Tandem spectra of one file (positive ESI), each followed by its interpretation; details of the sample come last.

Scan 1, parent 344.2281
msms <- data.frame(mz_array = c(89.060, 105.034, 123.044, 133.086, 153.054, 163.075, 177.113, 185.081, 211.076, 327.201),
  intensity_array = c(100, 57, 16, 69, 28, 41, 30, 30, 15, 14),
  ann = c("C4H9O2+ (piece *CCOCCO)", "C7H5O+", "C7H7O2+", "C6H13O3+ (piece *CCOCCOCCO)", "C8H9O3+", "C10H11O2+", "C8H17O4+ (piece *CCOCCOCCOCCO)", "C9H13O4+", NA, "C14H31O8+ (loss of NH3)"))
Annotation?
Best structure, with high confidence: heptaethylene glycol, OCCOCCOCCOCCOCCOCCOCCO (C14H30O8, [M+NH4]+). Confidence 0.90. tR 164 s.
Candidates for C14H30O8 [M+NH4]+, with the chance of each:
- heptaethylene glycol, OCCOCCOCCOCCOCCOCCOCCO: 0.90
- none of these: 0.10

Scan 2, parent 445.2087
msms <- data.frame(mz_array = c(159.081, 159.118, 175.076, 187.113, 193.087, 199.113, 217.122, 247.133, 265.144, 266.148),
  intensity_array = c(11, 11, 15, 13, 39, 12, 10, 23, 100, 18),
  ann = c("C11H11O+", "C12H15+", "C11H11O2+", "C13H15O+", "C11H13O3+", "C14H15O+", "C14H17O2+", "C15H19O3+", "C15H21O4+", NA))
Identity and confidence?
C21H32O10, [M+H]+, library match (level 2). SMILES CC(C=CC1(O)C2(C)COC1(C)CC(OC1OC(CO)C(O)C(O)C1O)C2)=CC(=O)O Regioisomers cannot be ruled out by MS2. tR 178 s.

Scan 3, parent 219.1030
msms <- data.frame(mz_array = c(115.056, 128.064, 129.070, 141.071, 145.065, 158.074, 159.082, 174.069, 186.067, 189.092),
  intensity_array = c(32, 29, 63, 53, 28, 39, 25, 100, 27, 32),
  ann = c("C9H7+", NA, "C10H9+ (loss of C3H6O3)", "C11H9+ (loss of C2H6O3)", "C10H9O+ (loss of C3H6O2)", NA, "C11H11O+ (loss of C2H4O2)", NA, NA, "C12H13O2+ (loss of CH2O)"))
Which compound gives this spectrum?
Composition C13H15O3+; not identified further. Confidence 1.00. tR 193 s.

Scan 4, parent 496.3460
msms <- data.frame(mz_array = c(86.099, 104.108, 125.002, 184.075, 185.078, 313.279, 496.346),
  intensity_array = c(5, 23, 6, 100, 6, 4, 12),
  ann = c(NA, "C5H14NO+", "C2H6O4P+", NA, NA, NA, "C24H51NO7P+ precursor"))
What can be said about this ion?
Composition C24H51NO7P+; not identified further. Class: Glycerophospholipids. Confidence 0.99. tR 390 s.

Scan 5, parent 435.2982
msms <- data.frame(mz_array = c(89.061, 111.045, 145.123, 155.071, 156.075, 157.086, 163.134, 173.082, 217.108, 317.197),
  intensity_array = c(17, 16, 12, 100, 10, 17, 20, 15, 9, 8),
  ann = c("C4H9O2+", "C6H7O2+", "C8H17O2+", "C8H11O3+", NA, "C8H13O3+", "C8H19O3+", "C8H13O4+", "C10H17O5+", "C16H29O6+"))
Best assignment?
Tentative composition C22H43O8+. This ion alone may not settle the call. Confidence 0.77. tR 398 s.

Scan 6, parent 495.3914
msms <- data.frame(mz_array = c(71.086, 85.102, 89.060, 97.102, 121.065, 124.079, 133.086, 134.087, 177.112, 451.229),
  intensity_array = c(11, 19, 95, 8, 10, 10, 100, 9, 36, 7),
  ann = c("C5H11+", "C6H13+", "C4H9O2+", "C7H13+", "C8H9O+", NA, "C6H13O3+", NA, "C8H17O4+", NA))
What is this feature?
Level 4: C26H54O8 | [M+H]+. tR 424 s.

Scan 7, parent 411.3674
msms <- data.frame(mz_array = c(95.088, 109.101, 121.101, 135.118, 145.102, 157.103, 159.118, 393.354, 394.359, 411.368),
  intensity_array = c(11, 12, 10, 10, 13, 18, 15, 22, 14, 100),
  ann = c(NA, "C8H13+", "C9H13+", "C10H15+", "C11H13+", "C12H13+", "C12H15+", "C29H45+ (loss of H2O)", NA, "C29H47O+ precursor"))
What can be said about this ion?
Composition C29H47O+; not identified further. Confidence 1.00. tR 473 s.

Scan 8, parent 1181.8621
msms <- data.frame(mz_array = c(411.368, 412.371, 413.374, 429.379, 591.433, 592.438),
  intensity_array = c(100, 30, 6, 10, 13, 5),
  ann = c("C29H47O+", NA, NA, "C29H49O2+", NA, NA))
What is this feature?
Composition C70H117O14+; not identified further. Class: Steroids and steroid derivatives. Confidence 0.92. tR 476 s.
Candidates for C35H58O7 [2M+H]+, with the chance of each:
- CCC(CCC(C)C1CCC2C3C(=O)C=C4CC(OC5OC(CO)C(O)C(O)C5O)CCC4(C)C3CCC12C)C(C)C: 0.30
- none of these: 0.70

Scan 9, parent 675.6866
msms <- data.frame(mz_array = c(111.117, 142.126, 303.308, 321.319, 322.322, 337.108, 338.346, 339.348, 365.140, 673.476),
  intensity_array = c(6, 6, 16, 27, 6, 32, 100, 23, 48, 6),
  ann = c("C8H15+", NA, "C22H39+", "C22H41O+", NA, NA, "C22H44NO+", NA, NA, NA))
Best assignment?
Composition C44H87N2O2+; not identified further. Class: Fatty Acyls. Confidence 0.99. tR 553 s.

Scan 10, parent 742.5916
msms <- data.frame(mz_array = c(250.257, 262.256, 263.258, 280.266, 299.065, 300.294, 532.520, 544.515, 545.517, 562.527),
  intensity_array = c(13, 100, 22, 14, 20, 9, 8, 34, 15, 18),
  ann = c(NA, "C18H32N+", NA, "C18H34NO+", NA, "C18H38NO2+", NA, "C36H66NO2+", NA, "C36H68NO3+"))
What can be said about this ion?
Ion C42H80NO9+, likely [M+H]+ of C42H79NO9; structure open. Confidence 0.96. tR 597 s.

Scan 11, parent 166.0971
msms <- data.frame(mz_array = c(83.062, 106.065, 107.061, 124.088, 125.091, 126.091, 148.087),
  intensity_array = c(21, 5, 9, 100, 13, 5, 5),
  ann = c("C4H7N2+ (loss of C4H5NO)", "C7H8N+ (loss of CH4N2O)", "C6H7N2+ (loss of C2H5NO)", "C6H10N3+ (loss of C2H2O)", NA, NA, "C8H10N3+ (loss of H2O)"))
Best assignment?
Ion C8H12N3O+, likely [M+H]+ of C8H11N3O; structure open. Confidence 0.96. tR 723 s.
Candidates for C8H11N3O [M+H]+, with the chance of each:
- N-(4,6-dimethylpyrimidin-2-yl)acetamide, CC(=O)Nc1nc(C)cc(C)n1: 0.05
- N-(2,5-dimethylpyrimidin-4-yl)acetamide, CC(=O)Nc1nc(C)ncc1C (in silico): 0.05
- none of these: 0.90

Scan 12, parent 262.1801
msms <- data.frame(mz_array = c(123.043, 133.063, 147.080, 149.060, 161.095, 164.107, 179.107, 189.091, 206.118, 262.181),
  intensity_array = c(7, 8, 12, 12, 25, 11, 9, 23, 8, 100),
  ann = c("C7H7O2+", NA, "C10H11O+", "C9H9O2+", "C11H13O+", "C10H14NO+ (loss of C6H10O)", "C11H15O2+ (loss of C5H9N)", "C12H13O2+ (loss of C4H11N)", "C12H16NO2+ (loss of C4H8)", "C16H24NO2+ precursor"))
What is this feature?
Composition C16H24NO2+; not identified further. Confidence 0.98. tR 727 s.

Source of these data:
Mass spectrometer: maXis
Study design: Test of swab sampling for the International Space Station project. Swabs were loaded at different dose levels and compared with transfer controls, plate blanks and pooled QC samples.
Material: swab
Dose: low
Project: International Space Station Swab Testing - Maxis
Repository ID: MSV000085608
